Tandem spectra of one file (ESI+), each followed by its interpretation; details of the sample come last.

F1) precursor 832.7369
261.2210,12
263.2370,14
299.2601,10
339.2868,8
533.4559,158 C34H61O4+
535.4702,393 C34H63O4+
537.4857,145 C34H65O4+
545.4547,29 C35H61O4+
547.4700,133 C35H63O4+
549.4849,43 C35H65O4+
550.5517,10
559.4702,171 C36H63O4+
561.4865,230 C36H65O4+
563.5026,51 C36H67O4+
573.4865,288 C37H65O4+
575.5010,150 C37H67O4+
577.5148,9
587.5005,158 C38H67O4+
589.5162,31 C38H69O4+
601.5168,84 C39H69O4+
603.5345,11
797.7032,27 C52H93O5+ (H2O + NH3 lost)
815.7094,111 C52H95O6+ (NH3 lost)
830.0812,13
832.7353,999 C52H98NO6+ precursor
Interpretation: [M+NH4]+ of TG 49:3, C52H94O6 (rule-based lipid annotation). tR 10.1 min.

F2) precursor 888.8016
263.2331,9
264.2679,8
339.2908,9
563.5016,8
565.5175,8
575.4993,56 C37H67O4+
577.5162,25 C37H69O4+
587.5040,21 C38H67O4+
589.5172,360 C38H69O4+
591.5319,294 C38H71O4+
601.5176,281 C39H69O4+
603.5317,101 C39H71O4+
614.6251,8
615.5295,68 C40H71O4+
617.5497,11
870.8585,62
871.7662,62
888.7993,999 C56H106NO6+ precursor
Interpretation: Lipid: TG 53:3 (C56H102O6, [M+NH4]+). tR 10.6 min.

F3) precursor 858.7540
243.2101,8
261.2195,18 C18H29O+
263.2353,8
299.2557,11 C18H35O3+
313.2712,8
337.2731,23 C21H37O3+
339.2880,35 C21H39O3+
537.4858,49 C34H65O4+
549.4821,13
559.4695,175 C36H63O4+
561.4857,198 C36H65O4+
563.5005,208 C36H67O4+
571.4716,16 C37H63O4+
573.4842,58 C37H65O4+
575.5010,33 C37H67O4+
577.5164,51 C37H69O4+
585.4820,82
587.4984,32 C38H67O4+
589.5147,11
599.5009,154 C39H67O4+
601.5151,271 C39H69O4+
603.5309,96 C39H71O4+
613.5151,8
823.7151,23 C54H95O5+ (H2O + NH3 lost)
840.8123,53
841.7218,117 C54H97O6+ (NH3 lost)
856.0149,9
858.7501,999 C54H100NO6+ precursor
Interpretation: Level 3: TG 51:4 | C54H96O6 | [M+NH4]+. Only the total of carbons and double bonds is known. tR 10.2 min.

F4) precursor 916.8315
59.0621,26
88.1127,483
264.2679,23
575.4944,25
577.5173,34
599.4980,44
601.5151,90 C39H69O4+
603.5308,416 C39H71O4+
605.5485,999 C39H73O4+
612.6017,30
615.4907,51
616.5101,23
617.5099,60 C39H69O5+
856.7409,34
881.7615,29
899.7616,267
Interpretation: Ion formula C58H110NO6+; adduct and structure open. tR 10.2 min.

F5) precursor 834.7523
263.2365,19
313.2737,15
535.4711,358 C34H63O4+
537.4868,583 C34H65O4+
547.4720,101 C35H63O4+
549.4872,161 C35H65O4+
551.5036,12
561.4869,576 C36H65O4+
563.5024,230 C36H67O4+
575.5026,572 C37H67O4+
577.5175,131 C37H69O4+
589.5161,171 C38H69O4+
591.5352,16
603.5327,38 C39H71O4+
817.7263,38 C52H97O6+ (NH3 lost)
832.0892,15
834.7522,999 C52H100NO6+ precursor
Interpretation: Level 3: TG 49:2 | C52H96O6 | [M+NH4]+. tR 10.3 min.

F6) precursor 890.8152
88.1127,481
575.4999,148 C37H67O4+
577.5162,999 C37H69O4+
579.5264,182
591.4965,51 C37H67O5+
603.5328,311 C39H71O4+
605.5474,168 C39H73O4+
617.5098,78
855.7465,20
873.7480,252
887.9779,22
Interpretation: Ion formula C56H108NO6+; adduct and structure open. tR 10.2 min.

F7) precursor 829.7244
184.0728,9
261.2225,8
285.2399,6 C17H33O3+
313.2742,10 C19H37O3+
499.4466,10 C34H59O2+
517.4564,8
527.4829,12 C36H63O2+
545.4757,13 C32H65O6+
547.4759,26
549.4883,37 C35H65O4+
551.4977,24
573.4863,107 C37H65O4+
575.4998,12 C37H67O4+
575.5159,7
577.5104,6
591.4850,5
601.5155,129 C39H69O4+
603.5326,9 C39H71O4+
617.5428,7
745.6594,5
811.7135,59 C53H95O5+ (H2O lost)
829.7261,999 C53H97O6+ precursor
Interpretation: Likely formula C53H96O6 ([M+H]+, ion C53H97O6+). tR 10.2 min.

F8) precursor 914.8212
289.2544,9
339.2888,6
565.5278,5
577.5157,11 C37H69O4+
589.5138,21 C38H69O4+
591.5331,64 C38H71O4+
599.4983,18 C39H67O4+
601.5151,103 C39H69O4+
603.5345,29 C39H71O4+
613.5148,12 C40H69O4+
614.6157,5
615.5295,204 C40H71O4+
617.5477,128 C40H73O4+
619.5720,6
627.5320,72 C41H71O4+
629.5536,12
632.6305,11 C42H82NO2+
634.6445,15 C42H84NO2+
641.5488,16 C42H73O4+
641.5752,6
879.7794,14 C58H103O5+ (H2O + NH3 lost)
896.8754,74
897.7850,87 C58H105O6+ (NH3 lost)
914.8157,999 C58H108NO6+ precursor
Interpretation: Best ion formula, uncertain: C58H108NO6+. tR 10.6 min.

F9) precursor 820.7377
211.2048,42 C14H27O+
237.2211,24
239.2363,35
247.2411,20
263.2359,73 C18H31O+
265.2519,69 C18H33O+
285.2418,38
313.2739,39
339.2888,32
519.4399,28
519.7952,25
521.4526,999 C33H61O4+
523.4683,750 C33H63O4+
547.4683,846 C35H63O4+
549.4843,668 C35H65O4+
575.4993,892 C37H67O4+
577.5146,429 C37H69O4+
603.5306,677 C39H71O4+
785.7007,40 C51H93O5+ (H2O + NH3 lost)
803.7097,226 C51H95O6+ (NH3 lost)
818.1189,88
820.7342,639 C51H98NO6+ precursor
Interpretation: triacylglycerol; TG 48:2; C51H94O6; [M+NH4]+. tR 10.1 min.

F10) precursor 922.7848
201.1632,29 C15H21+
203.1792,39 C15H23+
263.2374,14
265.2524,18
267.2102,23 C20H27+
269.2260,40 C20H29+
285.2211,35 C20H29O+
287.2368,61 C20H31O+
295.2411,20
313.2565,72
337.2742,53 C21H37O3+
339.2891,95 C21H39O3+
549.4765,21
575.5015,306 C37H67O4+
577.5161,25 C37H69O4+
599.5013,38 C39H67O4+
601.5173,562 C39H69O4+
603.5328,395 C39H71O4+
621.4854,17
623.5017,385 C41H67O4+
625.5174,391 C41H69O4+
627.5357,28 C41H71O4+
649.5173,274 C43H69O4+
651.5334,52 C43H71O4+
887.7476,45 C59H99O5+ (H2O + NH3 lost)
905.7573,467 C59H101O6+ (NH3 lost)
919.8367,42
922.7817,999 C59H104NO6+ precursor
Interpretation: triacylglycerol; TG 56:7; C59H100O6; [M+NH4]+. Only the total of carbons and double bonds is known. tR 10.2 min.

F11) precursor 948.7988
265.2518,16
293.2251,19
311.2361,37 C22H31O+
313.2529,19
339.2875,38 C21H39O3+
575.5003,33 C37H67O4+
601.5168,177 C39H69O4+
603.5321,515 C39H71O4+
625.5162,35 C41H69O4+
627.5320,55 C41H71O4+
629.5490,12
647.5029,11
649.5173,288 C43H69O4+
651.5327,56 C43H71O4+
675.5323,39 C45H71O4+
913.7603,15
931.7728,183 C61H103O6+ (NH3 lost)
945.7698,17
948.7982,999 C61H106NO6+ precursor
Interpretation: [M+NH4]+ of TG 58:8, C61H102O6 (rule-based lipid annotation). tR 10.3 min.

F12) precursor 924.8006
201.1638,14
203.1791,45 C15H23+
265.2519,16
269.2262,51 C20H29+
287.2372,79 C20H31O+
295.2399,14
313.2560,54
337.2732,20
339.2888,72 C21H39O3+
341.3042,30 C21H41O3+
577.5172,268 C37H69O4+
601.5191,33 C39H69O4+
603.5328,611 C39H71O4+
605.5471,43 C39H73O4+
623.5016,134 C41H67O4+
625.5173,416 C41H69O4+
627.5336,126 C41H71O4+
651.5337,236 C43H71O4+
889.7626,31 C59H101O5+ (H2O + NH3 lost)
907.7742,330 C59H103O6+ (NH3 lost)
921.8456,26
924.7986,999 C59H106NO6+ precursor
Interpretation: triacylglycerol; TG 56:6; C59H102O6; [M+NH4]+. tR 10.4 min.

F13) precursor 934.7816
264.2667,8
293.2253,6
311.2365,12 C22H31O+
575.4948,7
587.5012,26 C38H67O4+
589.5161,216 C38H69O4+
601.5123,7
606.6153,10 C40H80NO2+
612.6104,12 C42H78NO+
613.5105,7
635.4982,21 C42H67O4+
637.5167,35 C42H69O4+
639.5330,5
647.4963,38
649.5188,28 C43H69O4+
852.7084,176 C54H94NO6+ (C6H10 lost)
899.7446,6
916.8456,62
917.7567,54 C60H101O6+ (NH3 lost)
934.7827,999 C60H104NO6+ precursor
Interpretation: Ion formula C60H104NO6+; adduct and structure open. Class: Glycerolipids. tR 10.2 min.

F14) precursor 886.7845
261.2208,12
263.2355,12
264.2672,10
339.2873,12
563.5017,37 C36H67O4+
573.4831,15
575.5025,22 C37H67O4+
577.5181,15
587.5024,275 C38H67O4+
589.5175,401 C38H69O4+
591.5329,144 C38H71O4+
599.5020,253 C39H67O4+
601.5175,185 C39H69O4+
603.5292,42 C39H71O4+
612.6023,10
613.5170,46 C40H69O4+
615.5317,11
627.5293,31 C41H71O4+
851.7455,30 C56H99O5+ (H2O + NH3 lost)
868.8439,79
869.7591,187 C56H101O6+ (NH3 lost)
883.9628,12
886.7833,999 C56H104NO6+ precursor
Interpretation: triacylglycerol; TG 53:4; C56H100O6; [M+NH4]+. Sum composition; the individual chains are not resolved. tR 10.4 min.

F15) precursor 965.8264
59.0633,46
864.7862,6
880.6849,11
880.7515,215 C60H98NO3+ (CH11NO3 lost)
883.7512,10
905.7932,14 C60H105O5+ (CH4N2O lost)
907.7589,6
921.7711,8
929.7487,45
965.8188,999 C61H109N2O6+ precursor
Interpretation: Ion formula C61H109N2O6+; adduct and structure open. Another ion of the same compound would help confirm this. tR 10.4 min.

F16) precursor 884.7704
261.2198,8 C18H29O+
264.2659,13
287.2362,10 C20H31O+
339.2904,10 C21H39O3+
537.4841,15 C34H65O4+
561.4854,22 C36H65O4+
563.5021,138 C36H67O4+
575.4976,24
580.8319,11
584.5788,9 C40H74NO+
585.4874,70 C38H65O4+
586.5931,16 C40H76NO+
587.5007,89 C38H67O4+
589.5141,111 C38H69O4+
591.5328,25 C38H71O4+
597.4865,58 C39H65O4+
599.4948,63
601.5171,23 C39H69O4+
603.5308,20 C39H71O4+
611.4988,37 C40H67O4+
612.8880,9
625.5161,51 C41H69O4+
627.5325,10 C41H71O4+
849.7291,13 C56H97O5+ (H2O + NH3 lost)
866.8271,180
867.7413,122 C56H99O6+ (NH3 lost)
877.7185,8
884.7672,999 C56H102NO6+ precursor
Interpretation: [M+NH4]+ of TG 53:5, C56H98O6 (rule-based lipid annotation). tR 10.2 min.

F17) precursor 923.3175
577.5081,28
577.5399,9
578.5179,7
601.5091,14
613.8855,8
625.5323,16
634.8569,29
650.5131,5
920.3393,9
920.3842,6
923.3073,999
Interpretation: No annotation. tR 10.5 min.

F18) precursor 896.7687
243.2109,52 C18H27+
245.2263,33
261.2212,145 C18H29O+
263.2369,83 C18H31O+
265.2526,45 C18H33O+
317.2477,64 C21H33O2+
319.2634,26
335.2580,25
337.2732,73 C21H37O3+
339.2889,88 C21H39O3+
523.4498,39
525.4651,32
573.4866,93 C37H65O4+
575.5014,92 C37H67O4+
597.4843,684 C39H65O4+
599.4995,799 C39H67O4+
601.5148,659 C39H69O4+
603.5269,95
615.4974,39
617.5115,31
623.5018,79 C41H67O4+
625.5175,108 C41H69O4+
767.6223,22
781.6359,22
861.7310,242 C57H97O5+ (H2O + NH3 lost)
879.7390,999 C57H99O6+ (NH3 lost)
893.9076,86
896.7664,899 C57H102NO6+ precursor
Interpretation: Lipid: TG 54:6 (C57H98O6, [M+NH4]+). tR 10.1 min.

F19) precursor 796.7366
239.2366,26
495.4392,158 C31H59O4+
523.4700,999 C33H63O4+
551.5017,715 C35H67O4+
579.5333,115 C37H71O4+
796.7366,539 C49H98NO6+ precursor
Interpretation: Level 3: TG 46:0 | C49H94O6 | [M+NH4]+. tR 10.3 min.

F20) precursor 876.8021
239.2360,39
247.2409,22
265.2509,87 C18H33O+
313.2729,41 C19H37O3+
339.2889,59 C21H39O3+
575.5015,45 C37H67O4+
575.6815,44
577.5140,809 C37H69O4+
578.5217,79
578.5533,178 C37H72NO3+
578.9024,65
578.9351,25
579.1033,43
579.2723,108
579.4542,73
579.6541,34
601.6110,32
603.5289,999
604.5615,37
604.9522,46
605.1375,43
605.1606,22
605.5161,292 C38H69O5+
859.7703,269 C55H103O6+ (NH3 lost)
874.0035,84
876.7951,595 C55H106NO6+ precursor
Interpretation: Lipid: TG 52:2 (C55H102O6, [M+NH4]+). tR 10.6 min.

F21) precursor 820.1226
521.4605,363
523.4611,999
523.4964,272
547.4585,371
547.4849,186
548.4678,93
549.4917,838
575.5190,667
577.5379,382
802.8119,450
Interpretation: No confident match or formula. tR 10.4 min.

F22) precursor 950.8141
265.2513,5
287.2371,5
295.2427,8
313.2540,26 C22H33O+
339.2834,25
341.3037,6
575.5004,6
577.5170,90 C37H69O4+
601.5155,8
603.5329,241 C39H71O4+
605.5504,8
623.5023,7
625.5165,14 C41H69O4+
627.5336,17 C41H71O4+
629.5494,62 C41H73O4+
631.5626,13 C41H75O4+
649.5152,53 C43H69O4+
651.5328,155 C43H71O4+
653.5478,41 C43H73O4+
677.5481,57 C45H73O4+
868.7440,5
915.7788,9
933.7881,144 C61H105O6+ (NH3 lost)
947.7777,8
950.8148,999 C61H108NO6+ precursor
Interpretation: Level 3: TG 58:7 | C61H104O6 | [M+NH4]+. tR 10.5 min.

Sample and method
Source: Homo sapiens
Study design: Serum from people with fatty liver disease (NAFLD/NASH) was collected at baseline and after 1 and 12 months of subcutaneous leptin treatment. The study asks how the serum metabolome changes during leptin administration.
Clinical group: fatty liver disease (NAFLD)
Time: 12 months
Method: positive mode QTOF
Material: serum
Treatment: subcutaneous leptin
Study: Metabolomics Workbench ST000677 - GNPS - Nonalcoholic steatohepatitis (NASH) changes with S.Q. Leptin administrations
Tags: Metabolomics Workbench, ST000677, MS analysis
